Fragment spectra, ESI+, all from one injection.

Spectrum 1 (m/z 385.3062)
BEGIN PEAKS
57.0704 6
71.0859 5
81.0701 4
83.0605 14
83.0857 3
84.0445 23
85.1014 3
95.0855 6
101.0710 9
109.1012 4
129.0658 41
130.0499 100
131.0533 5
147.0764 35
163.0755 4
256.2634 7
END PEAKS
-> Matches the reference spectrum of Gln-C16:0. Formula C21H40N2O4, ion [M+H]+, structure CCCCCCCCCCCCCCCC(=O)NC(CCC(N)=O)C(=O)O. Chain isomers are possible. It comes off at 261 s.
Peak assignments: 256.2634 C16H34NO+ (C5H7NO3 lost); 147.0764 C5H11N2O3+; 130.0499 C5H8NO3+; 129.0658 C5H9N2O2+; 109.1012 C8H13+; 101.0710 C4H9N2O+; 95.0855 C7H11+; 85.1014 C6H13+; 84.0445 C4H6NO+; 83.0857 C6H11+; 83.0605 C4H7N2+; 81.0701 C6H9+

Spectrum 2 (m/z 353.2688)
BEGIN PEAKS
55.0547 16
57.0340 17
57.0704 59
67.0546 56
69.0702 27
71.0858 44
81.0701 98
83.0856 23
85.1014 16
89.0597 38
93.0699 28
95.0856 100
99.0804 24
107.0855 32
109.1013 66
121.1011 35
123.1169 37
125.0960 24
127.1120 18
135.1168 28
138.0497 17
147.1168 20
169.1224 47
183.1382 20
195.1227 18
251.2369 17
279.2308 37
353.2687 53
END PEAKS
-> The ion is C21H37O4+. (p = 1.00). It comes off at 250 s.
Peak assignments: 353.2687 C21H37O4+ precursor; 279.2308 C18H31O2+ (C3H6O2 lost); 251.2369 C17H31O+ (C4H6O3 lost); 183.1382 C11H19O2+ (C10H18O2 lost); 169.1224 C10H17O2+ (C11H20O2 lost); 147.1168 C11H15+; 135.1168 C10H15+; 127.1120 C8H15O+; 125.0960 C8H13O+; 123.1169 C9H15+; 121.1011 C9H13+; 109.1013 C8H13+; 107.0855 C8H11+; 99.0804 C6H11O+; 95.0856 C7H11+; 93.0699 C7H9+; 85.1014 C6H13+; 83.0856 C6H11+; 81.0701 C6H9+; 71.0858 C5H11+; 69.0702 C5H9+; 67.0546 C5H7+; 57.0704 C4H9+; 57.0340 C3H5O+; 55.0547 C4H7+

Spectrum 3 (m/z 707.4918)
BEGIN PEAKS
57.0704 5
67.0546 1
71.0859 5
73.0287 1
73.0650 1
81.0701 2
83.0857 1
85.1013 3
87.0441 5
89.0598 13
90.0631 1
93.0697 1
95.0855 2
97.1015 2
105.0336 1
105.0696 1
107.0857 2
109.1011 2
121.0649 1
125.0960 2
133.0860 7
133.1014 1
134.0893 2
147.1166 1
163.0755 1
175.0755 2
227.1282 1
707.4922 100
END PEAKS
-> C35H72NaO12+; most likely C35H72O12 as [M+Na]+. No structure assigned. Likely class: Organooxygen compounds. This ion alone may not settle the call. (p = 0.92). It comes off at 272 s.
Peak assignments: 707.4922 C35H72NaO12+ precursor; 227.1282 C12H19O4+; 175.0755 C11H11O2+; 163.0755 C10H11O2+; 147.1166 C11H15+; 133.1014 C10H13+; 133.0860 C6H13O3+; 125.0960 C8H13O+; 121.0649 C8H9O+; 109.1011 C8H13+; 107.0857 C8H11+; 105.0696 C8H9+; 105.0336 C7H5O+; 97.1015 C7H13+; 95.0855 C7H11+; 93.0697 C7H9+; 89.0598 C4H9O2+; 87.0441 C4H7O2+; 85.1013 C6H13+; 83.0857 C6H11+; 81.0701 C6H9+; 73.0650 C4H9O+; 73.0287 C3H5O2+; 71.0859 C5H11+; 67.0546 C5H7+; 57.0704 C4H9+

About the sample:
Species: Homo sapiens
Instrument: Q Exactive
Time: day 4
Extract: ethanol-water (9:1)
Method: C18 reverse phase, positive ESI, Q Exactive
Material: arm skin swab
